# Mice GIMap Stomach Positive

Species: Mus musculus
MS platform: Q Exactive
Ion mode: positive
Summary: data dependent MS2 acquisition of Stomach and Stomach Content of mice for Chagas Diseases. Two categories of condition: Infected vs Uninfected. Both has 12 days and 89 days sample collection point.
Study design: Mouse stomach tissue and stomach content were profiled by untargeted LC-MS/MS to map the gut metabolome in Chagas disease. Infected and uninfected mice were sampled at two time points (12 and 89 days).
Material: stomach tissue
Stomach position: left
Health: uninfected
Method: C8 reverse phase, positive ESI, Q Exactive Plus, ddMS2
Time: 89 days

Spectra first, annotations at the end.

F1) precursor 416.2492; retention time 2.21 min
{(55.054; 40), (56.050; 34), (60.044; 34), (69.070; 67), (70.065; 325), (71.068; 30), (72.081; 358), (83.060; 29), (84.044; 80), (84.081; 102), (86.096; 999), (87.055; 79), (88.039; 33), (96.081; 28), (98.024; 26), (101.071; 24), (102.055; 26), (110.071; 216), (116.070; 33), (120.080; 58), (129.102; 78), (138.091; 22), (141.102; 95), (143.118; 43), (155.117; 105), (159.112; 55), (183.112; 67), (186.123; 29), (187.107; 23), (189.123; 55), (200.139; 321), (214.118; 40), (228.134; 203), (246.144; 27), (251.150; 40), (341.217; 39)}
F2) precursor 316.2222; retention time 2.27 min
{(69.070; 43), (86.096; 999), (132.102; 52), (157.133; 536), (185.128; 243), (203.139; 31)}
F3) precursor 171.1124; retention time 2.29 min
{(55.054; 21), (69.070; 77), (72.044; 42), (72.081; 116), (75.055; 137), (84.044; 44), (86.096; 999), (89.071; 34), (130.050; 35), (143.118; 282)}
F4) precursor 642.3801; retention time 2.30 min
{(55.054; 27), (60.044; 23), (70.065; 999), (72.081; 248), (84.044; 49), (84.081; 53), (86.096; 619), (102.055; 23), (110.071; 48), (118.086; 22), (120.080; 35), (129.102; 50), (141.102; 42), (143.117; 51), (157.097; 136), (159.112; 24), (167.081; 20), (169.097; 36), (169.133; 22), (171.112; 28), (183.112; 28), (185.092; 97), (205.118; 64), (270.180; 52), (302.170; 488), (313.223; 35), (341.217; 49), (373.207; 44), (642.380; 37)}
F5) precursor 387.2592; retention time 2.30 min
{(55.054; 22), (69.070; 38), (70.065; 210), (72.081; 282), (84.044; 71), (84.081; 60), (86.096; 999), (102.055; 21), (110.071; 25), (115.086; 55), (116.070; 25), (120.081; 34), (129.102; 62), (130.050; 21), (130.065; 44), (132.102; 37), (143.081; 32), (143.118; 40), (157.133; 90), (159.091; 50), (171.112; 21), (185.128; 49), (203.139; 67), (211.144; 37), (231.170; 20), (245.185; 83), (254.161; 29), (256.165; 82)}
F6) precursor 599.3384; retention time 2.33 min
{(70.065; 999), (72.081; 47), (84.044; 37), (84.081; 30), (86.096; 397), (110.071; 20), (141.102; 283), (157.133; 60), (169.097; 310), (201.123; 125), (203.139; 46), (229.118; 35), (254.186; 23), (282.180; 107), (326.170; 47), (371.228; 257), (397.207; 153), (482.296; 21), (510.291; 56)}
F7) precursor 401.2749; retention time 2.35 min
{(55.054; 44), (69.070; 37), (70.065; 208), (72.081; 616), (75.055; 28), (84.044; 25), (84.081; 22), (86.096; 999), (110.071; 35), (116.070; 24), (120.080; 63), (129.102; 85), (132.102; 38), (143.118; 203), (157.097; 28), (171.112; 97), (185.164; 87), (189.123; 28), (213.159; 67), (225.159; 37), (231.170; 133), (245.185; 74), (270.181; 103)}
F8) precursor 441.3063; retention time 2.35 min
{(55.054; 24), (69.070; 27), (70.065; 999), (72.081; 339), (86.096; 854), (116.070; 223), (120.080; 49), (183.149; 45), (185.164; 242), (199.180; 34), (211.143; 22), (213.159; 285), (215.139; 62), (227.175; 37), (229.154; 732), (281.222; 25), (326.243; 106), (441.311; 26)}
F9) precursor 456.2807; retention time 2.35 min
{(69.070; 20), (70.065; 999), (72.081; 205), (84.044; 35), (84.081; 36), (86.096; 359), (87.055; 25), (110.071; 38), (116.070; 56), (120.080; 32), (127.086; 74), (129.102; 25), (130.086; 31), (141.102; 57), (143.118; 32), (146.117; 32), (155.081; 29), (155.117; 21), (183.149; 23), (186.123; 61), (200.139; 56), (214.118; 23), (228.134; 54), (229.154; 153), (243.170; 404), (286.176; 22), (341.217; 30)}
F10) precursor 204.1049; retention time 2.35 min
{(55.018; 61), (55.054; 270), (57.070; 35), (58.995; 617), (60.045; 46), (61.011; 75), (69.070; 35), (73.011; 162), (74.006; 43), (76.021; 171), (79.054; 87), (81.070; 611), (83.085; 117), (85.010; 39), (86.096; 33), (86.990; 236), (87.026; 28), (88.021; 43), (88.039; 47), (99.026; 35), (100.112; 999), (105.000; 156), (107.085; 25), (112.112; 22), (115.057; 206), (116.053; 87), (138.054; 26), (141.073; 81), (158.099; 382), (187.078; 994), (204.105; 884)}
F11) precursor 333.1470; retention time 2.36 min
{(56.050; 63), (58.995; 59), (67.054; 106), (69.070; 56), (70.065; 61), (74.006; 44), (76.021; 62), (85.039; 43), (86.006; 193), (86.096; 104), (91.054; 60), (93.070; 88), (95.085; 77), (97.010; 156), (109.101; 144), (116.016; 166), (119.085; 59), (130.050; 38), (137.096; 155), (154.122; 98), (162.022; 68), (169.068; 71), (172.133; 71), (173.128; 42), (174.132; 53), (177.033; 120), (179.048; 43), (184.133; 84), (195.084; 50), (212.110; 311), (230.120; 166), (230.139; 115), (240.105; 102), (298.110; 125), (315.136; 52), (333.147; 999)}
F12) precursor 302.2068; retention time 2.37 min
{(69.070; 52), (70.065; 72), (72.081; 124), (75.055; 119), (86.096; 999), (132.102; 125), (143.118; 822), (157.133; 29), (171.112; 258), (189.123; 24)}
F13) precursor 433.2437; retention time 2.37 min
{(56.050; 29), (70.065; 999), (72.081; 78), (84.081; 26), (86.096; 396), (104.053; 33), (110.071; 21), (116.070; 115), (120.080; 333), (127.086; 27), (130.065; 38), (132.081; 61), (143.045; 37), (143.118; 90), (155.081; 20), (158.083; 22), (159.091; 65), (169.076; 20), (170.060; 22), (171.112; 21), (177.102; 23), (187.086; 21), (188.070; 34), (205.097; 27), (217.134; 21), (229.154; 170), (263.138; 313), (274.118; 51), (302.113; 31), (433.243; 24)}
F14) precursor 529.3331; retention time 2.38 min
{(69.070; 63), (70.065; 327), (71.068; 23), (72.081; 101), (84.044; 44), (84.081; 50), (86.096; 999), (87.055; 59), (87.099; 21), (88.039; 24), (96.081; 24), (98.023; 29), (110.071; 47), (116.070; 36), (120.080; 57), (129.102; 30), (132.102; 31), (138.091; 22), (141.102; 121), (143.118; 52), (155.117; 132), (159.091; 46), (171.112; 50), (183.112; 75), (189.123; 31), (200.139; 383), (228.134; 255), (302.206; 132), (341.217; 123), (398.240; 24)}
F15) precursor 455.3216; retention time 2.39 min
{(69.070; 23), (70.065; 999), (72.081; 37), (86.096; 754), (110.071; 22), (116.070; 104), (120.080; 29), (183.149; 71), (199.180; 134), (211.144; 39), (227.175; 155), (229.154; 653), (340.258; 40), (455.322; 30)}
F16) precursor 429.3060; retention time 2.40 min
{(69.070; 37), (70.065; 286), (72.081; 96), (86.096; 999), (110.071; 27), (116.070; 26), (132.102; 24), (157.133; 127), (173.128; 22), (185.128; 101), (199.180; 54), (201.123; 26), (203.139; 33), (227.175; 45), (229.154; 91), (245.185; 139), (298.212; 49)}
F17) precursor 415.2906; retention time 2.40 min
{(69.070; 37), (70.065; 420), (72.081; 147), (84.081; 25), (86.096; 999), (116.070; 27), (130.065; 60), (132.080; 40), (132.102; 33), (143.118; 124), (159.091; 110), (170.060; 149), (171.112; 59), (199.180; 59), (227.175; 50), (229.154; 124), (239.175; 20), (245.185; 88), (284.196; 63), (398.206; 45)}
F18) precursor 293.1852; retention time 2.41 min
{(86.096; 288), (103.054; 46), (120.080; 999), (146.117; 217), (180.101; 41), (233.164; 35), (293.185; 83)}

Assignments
F1 (416.2492): Likely formula C18H33N5O6 ([M+H]+, ion C18H34N5O6+). Likely class: Polypeptides.
Peak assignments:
- 69.070 C5H9+
- 70.065 C4H8N+
- 72.081 C4H10N+
- 84.044 C4H6NO+
- 84.081 C5H10N+
- 86.096 C5H12N+
- 87.055 C3H7N2O+
- 110.071 C5H8N3+
- 120.080 C8H10N+
- 129.102 C6H13N2O+
- 141.102 C7H13N2O+
- 143.118 C7H15N2O+
- 155.117 C8H15N2O+
- 159.112 C7H15N2O2+
- 183.112 C9H15N2O2+
- 189.123 C8H17N2O3+
- 200.139 C9H18N3O2+
- 228.134 C10H18N3O3+ loss of C8H16N2O3
- 251.150 C12H19N4O2+ loss of C6H15NO4
F2 (316.2222): Likely formula C15H29N3O4 ([M+H]+, ion C15H30N3O4+).
Peak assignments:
- 69.070 C5H9+
- 86.096 C5H12N+
- 132.102 C6H14NO2+ loss of C9H16N2O2
- 157.133 C8H17N2O+ loss of C7H13NO3
- 185.128 C9H17N2O2+ loss of C6H13NO2
Ranked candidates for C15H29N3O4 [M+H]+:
- 0.08 Ala-Ile-Ile, CCC(C)C(NC(=O)C(NC(=O)C(C)N)C(C)CC)C(=O)O
- 0.06 Ala-Ile-Leu, CCC(C)C(NC(=O)C(C)N)C(=O)NC(CC(C)C)C(=O)O
- 0.05 Ala-Leu-Ile, CCC(C)C(NC(=O)C(CC(C)C)NC(=O)C(C)N)C(=O)O
- 0.03 Ala-Leu-Leu, CC(C)CC(NC(=O)C(CC(C)C)NC(=O)C(C)N)C(=O)O
- 0.78 other
F3 (171.1124): Ion formula C8H15N2O2+; adduct and structure open.
Peak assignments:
- 69.070 C5H9+ loss of C3H6N2O2
- 72.044 C3H6NO+ loss of C5H9NO
- 72.081 C4H10N+ loss of C4H5NO2
- 75.055 C2H7N2O+ loss of C6H8O
- 84.044 C4H6NO+ loss of C4H9NO
- 86.096 C5H12N+ loss of C3H3NO2
- 143.118 C7H15N2O+ loss of CO
F4 (642.3801): Likely formula C29H51N7O9 ([M+H]+, ion C29H52N7O9+). Likely class: Polypeptides.
Peak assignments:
- 70.065 C4H8N+
- 72.081 C4H10N+
- 84.044 C4H6NO+
- 84.081 C5H10N+
- 86.096 C5H12N+
- 110.071 C5H8N3+
- 129.102 C6H13N2O+
- 141.102 C7H13N2O+
- 143.117 C7H15N2O+
- 157.097 C7H13N2O2+
- 185.092 C8H13N2O3+
- 205.118 C8H17N2O4+
- 270.180 C13H24N3O3+
- 302.170 C13H24N3O5+
- 373.207 C16H29N4O6+
- 642.380 C29H52N7O9+ (precursor)
Ranked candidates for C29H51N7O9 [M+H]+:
- 0.15 CC(C)CC(N)C(=O)NCC(=O)NC(C(=O)NC(C)C(=O)N1CCCC1C(=O)NC(CO)C(=O)NC(C(=O)O)C(C)C)C(C)C (in silico)
- 0.85 other
F5 (387.2592): Likely formula C18H34N4O5 ([M+H]+, ion C18H35N4O5+).
Peak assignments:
- 70.065 C4H8N+
- 72.081 C4H10N+
- 84.044 C4H6NO+
- 84.081 C5H10N+
- 86.096 C5H12N+
- 115.086 C5H11N2O+
- 129.102 C6H13N2O+
- 130.065 C9H8N+
- 143.118 C7H15N2O+
- 157.133 C8H17N2O+
- 159.091 C10H11N2+
- 185.128 C9H17N2O2+
- 203.139 C9H19N2O3+ loss of C9H16N2O2
- 245.185 C12H25N2O3+ loss of C6H10N2O2
- 256.165 C12H22N3O3+ loss of C6H13NO2
Ranked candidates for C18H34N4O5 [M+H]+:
- 0.09 CCC(C)C(N)C(=O)NC(C)C(=O)NC(C)C(=O)NC(C(=O)O)C(C)CC
- 0.06 CCC(C)C(NC(=O)C(NC(=O)C(C)NC(=O)C(C)N)C(C)CC)C(=O)O
- 0.03 CCC(C)C(NC(=O)C(C)NC(=O)C(C)NC(=O)C(N)CC(C)C)C(=O)O (in silico)
- 0.82 other
F6 (599.3384): Likely formula C27H46N6O9 ([M+H]+, ion C27H47N6O9+).
Peak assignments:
- 70.065 C4H8N+
- 72.081 C4H10N+
- 86.096 C5H12N+
- 141.102 C7H13N2O+
- 157.133 C8H17N2O+
- 169.097 C8H13N2O2+
- 201.123 C9H17N2O3+
- 203.139 C9H19N2O3+
- 282.180 C14H24N3O3+
- 326.170 C15H24N3O5+
- 371.228 C17H31N4O5+
- 397.207 C18H29N4O6+
- 510.291 C24H40N5O7+ loss of C3H7NO2
F7 (401.2749): Likely formula C19H36N4O5 ([M+H]+, ion C19H37N4O5+).
Peak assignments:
- 55.054 C4H7+
- 70.065 C4H8N+
- 72.081 C4H10N+
- 86.096 C5H12N+
- 120.080 C8H10N+
- 129.102 C6H13N2O+
- 143.118 C7H15N2O+
- 171.112 C8H15N2O2+
- 185.164 C10H21N2O+
- 213.159 C11H21N2O2+ loss of C8H16N2O3
- 231.170 C11H23N2O3+ loss of C8H14N2O2
- 245.185 C12H25N2O3+ loss of C7H12N2O2
- 270.181 C13H24N3O3+ loss of C6H13NO2
F8 (441.3063): Likely formula C22H40N4O5 ([M+H]+, ion C22H41N4O5+). Likely class: Polypeptides.
Peak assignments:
- 70.065 C4H8N+
- 72.081 C4H10N+
- 86.096 C5H12N+
- 116.070 C5H10NO2+
- 120.080 C8H10N+
- 183.149 C10H19N2O+
- 185.164 C10H21N2O+
- 213.159 C11H21N2O2+
- 215.139 C10H19N2O3+
- 229.154 C11H21N2O3+
- 326.243 C17H32N3O3+ loss of C5H9NO2
- 441.311 C22H41N4O5+ (precursor)
F9 (456.2807): Likely formula C21H37N5O6 ([M+H]+, ion C21H38N5O6+). Likely class: Polypeptides.
Peak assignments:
- 70.065 C4H8N+
- 72.081 C4H10N+
- 86.096 C5H12N+
- 116.070 C5H10NO2+
- 127.086 C6H11N2O+
- 141.102 C7H13N2O+
- 186.123 C8H16N3O2+
- 200.139 C9H18N3O2+
- 228.134 C10H18N3O3+
- 229.154 C11H21N2O3+
- 243.170 C12H23N2O3+
Ranked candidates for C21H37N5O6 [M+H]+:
- 0.16 COC(=O)C(CC(C)C)NC(=O)C1CCCN1C(=O)C(NC(=O)C(N)CC(N)=O)C(C)C (in silico)
- 0.84 other
F10 (204.1049): Ion formula C9H18NO2S+; adduct and structure open.
Peak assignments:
- 55.018 C3H3O+ loss of C6H15NOS
- 55.054 C4H7+ loss of C5H11NO2S
- 58.995 C2H3S+ loss of C7H15NO2
- 60.045 C2H6NO+ loss of C7H12OS
- 61.011 C2H5S+ loss of C7H13NO2
- 73.011 C3H5S+ loss of C6H13NO2
- 74.006 C2H4NS+ loss of C7H14O2
- 76.021 C2H6NS+ loss of C7H12O2
- 79.054 C6H7+ loss of C3H11NO2S
- 81.070 C6H9+ loss of C3H9NO2S
- 83.085 C6H11+ loss of C3H7NO2S
- 86.990 C3H3OS+ loss of C6H15NO
- 88.021 C3H6NS+ loss of C6H12O2
- 88.039 C3H6NO2+ loss of C6H12S
- 100.112 C6H14N+ loss of C3H4O2S
- 105.000 C3H5O2S+ loss of C6H13N
- 115.057 C6H11S+ loss of C3H7NO2
- 116.053 C5H10NS+ loss of C4H8O2
- 141.073 C8H13S+ loss of CH5NO2
- 158.099 C8H16NS+ loss of CH2O2
- 187.078 C9H15O2S+ loss of NH3
- 204.105 C9H18NO2S+ (precursor)
F11 (333.1470): Ion formula probably C14H25N2O5S+.
Peak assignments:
- 56.050 C3H6N+
- 58.995 C2H3S+
- 67.054 C5H7+
- 69.070 C5H9+
- 70.065 C4H8N+
- 74.006 C2H4NS+
- 76.021 C2H6NS+
- 85.039 C3H5N2O+
- 86.006 C3H4NS+
- 86.096 C5H12N+
- 91.054 C7H7+
- 93.070 C7H9+
- 95.085 C7H11+
- 97.010 C5H5S+
- 109.101 C8H13+
- 116.016 C4H6NOS+
- 119.085 C9H11+
- 130.050 C5H8NO3+
- 137.096 C9H13O+ loss of C5H12N2O4S
- 154.122 C9H16NO+ loss of C5H9NO4S
- 162.022 C5H8NO3S+ loss of C9H17NO2
- 169.068 C9H13OS+ loss of C5H12N2O4
- 172.133 C9H18NO2+ loss of C5H7NO3S
- 173.128 C8H17N2O2+ loss of C6H8O3S
- 174.132 C9H20NS+ loss of C5H5NO5
- 184.133 C10H18NO2+ loss of C4H7NO3S
- 195.084 C11H15OS+ loss of C3H10N2O4
- 212.110 C11H18NOS+ loss of C3H7NO4
- 230.120 C11H20NO2S+ loss of C3H5NO3
- 230.139 C11H20NO4+ loss of C3H5NOS
- 240.105 C12H18NO2S+ loss of C2H7NO3
- 298.110 C14H20NO4S+ loss of H2O + NH3
- 315.136 C14H23N2O4S+ loss of H2O
- 333.147 C14H25N2O5S+ (precursor)
F12 (302.2068): Likely formula C14H27N3O4 ([M+H]+, ion C14H28N3O4+).
Peak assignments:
- 69.070 C5H9+
- 70.065 C4H8N+
- 72.081 C4H10N+
- 75.055 C2H7N2O+
- 86.096 C5H12N+
- 132.102 C6H14NO2+ loss of C8H14N2O2
- 143.118 C7H15N2O+ loss of C7H13NO3
- 171.112 C8H15N2O2+ loss of C6H13NO2
Ranked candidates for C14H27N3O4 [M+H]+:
- 0.17 Gly-Ile-Ile, CCC(C)C(NC(=O)C(NC(=O)CN)C(C)CC)C(=O)O
- 0.05 Gly-Leu-Ile, CCC(C)C(NC(=O)C(CC(C)C)NC(=O)CN)C(=O)O
- 0.04 Gly-Ile-Leu, CCC(C)C(NC(=O)CN)C(=O)NC(CC(C)C)C(=O)O
- 0.74 other
F13 (433.2437): Likely formula C22H32N4O5 ([M+H]+, ion C22H33N4O5+). Likely class: Polypeptides.
Peak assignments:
- 70.065 C4H8N+
- 72.081 C4H10N+
- 86.096 C5H12N+
- 116.070 C5H10NO2+
- 120.080 C8H10N+
- 132.081 C9H10N+
- 143.118 C7H15N2O+
- 159.091 C10H11N2+
- 229.154 C11H21N2O3+
- 263.138 C14H19N2O3+ loss of C8H14N2O2
- 274.118 C14H16N3O3+ loss of C8H17NO2
- 433.243 C22H33N4O5+ (precursor)
Ranked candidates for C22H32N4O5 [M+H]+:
- 0.08 CCC(C)C(NC(=O)CN)C(=O)N1CCCC1C(=O)NC(Cc1ccccc1)C(=O)O (in silico)
- 0.03 CCC(C)C(N)C(=O)NCC(=O)N1CCCC1C(=O)NC(Cc1ccccc1)C(=O)O (in silico)
- 0.89 other
F14 (529.3331): Likely formula C24H44N6O7 ([M+H]+, ion C24H45N6O7+).
Peak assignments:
- 69.070 C5H9+
- 70.065 C4H8N+
- 72.081 C4H10N+
- 84.044 C4H6NO+
- 84.081 C5H10N+
- 86.096 C5H12N+
- 87.055 C3H7N2O+
- 110.071 C5H8N3+
- 120.080 C8H10N+
- 141.102 C7H13N2O+
- 143.118 C7H15N2O+
- 155.117 C8H15N2O+
- 159.091 C10H11N2+
- 171.112 C8H15N2O2+
- 183.112 C9H15N2O2+
- 200.139 C9H18N3O2+
- 228.134 C10H18N3O3+
- 302.206 C14H28N3O4+
- 341.217 C16H29N4O4+ loss of C8H16N2O3
F15 (455.3216): Likely formula C23H42N4O5 ([M+H]+, ion C23H43N4O5+).
Peak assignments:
- 70.065 C4H8N+
- 86.096 C5H12N+
- 116.070 C5H10NO2+
- 183.149 C10H19N2O+
- 199.180 C11H23N2O+
- 227.175 C12H23N2O2+
- 229.154 C11H21N2O3+
- 455.322 C23H43N4O5+ (precursor)
F16 (429.3060): Likely formula C21H40N4O5 ([M+H]+, ion C21H41N4O5+).
Peak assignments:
- 70.065 C4H8N+
- 72.081 C4H10N+
- 86.096 C5H12N+
- 157.133 C8H17N2O+
- 185.128 C9H17N2O2+
- 199.180 C11H23N2O+
- 227.175 C12H23N2O2+
- 229.154 C11H21N2O3+
- 245.185 C12H25N2O3+ loss of C9H16N2O2
- 298.212 C15H28N3O3+ loss of C6H13NO2
F17 (415.2906): Likely formula C20H38N4O5 ([M+H]+, ion C20H39N4O5+).
Peak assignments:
- 70.065 C4H8N+
- 72.081 C4H10N+
- 86.096 C5H12N+
- 130.065 C9H8N+
- 132.080 C9H10N+
- 143.118 C7H15N2O+
- 159.091 C10H11N2+
- 170.060 C11H8NO+
- 171.112 C8H15N2O2+
- 199.180 C11H23N2O+
- 227.175 C12H23N2O2+ loss of C8H16N2O3
- 229.154 C11H21N2O3+ loss of C9H18N2O2
- 245.185 C12H25N2O3+ loss of C8H14N2O2
- 284.196 C14H26N3O3+ loss of C6H13NO2
F18 (293.1852): Likely formula C16H24N2O3 ([M+H]+, ion C16H25N2O3+).
Peak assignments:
- 86.096 C5H12N+
- 103.054 C8H7+ loss of C8H18N2O3
- 120.080 C8H10N+ loss of C8H15NO3
- 146.117 C7H16NO2+ loss of C9H9NO
- 180.101 C10H14NO2+ loss of C6H11NO
- 293.185 C16H25N2O3+ (precursor)
Ranked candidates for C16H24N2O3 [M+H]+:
- 0.46 COC(=O)C(CC(C)C)NC(=O)C(N)Cc1ccccc1
- 0.07 COC(=O)C(Cc1ccccc1)NC(=O)C(N)CC(C)C
- 0.03 CCC(C)C(NC(=O)C(N)Cc1ccccc1)C(=O)OC (in silico)
- 0.44 other
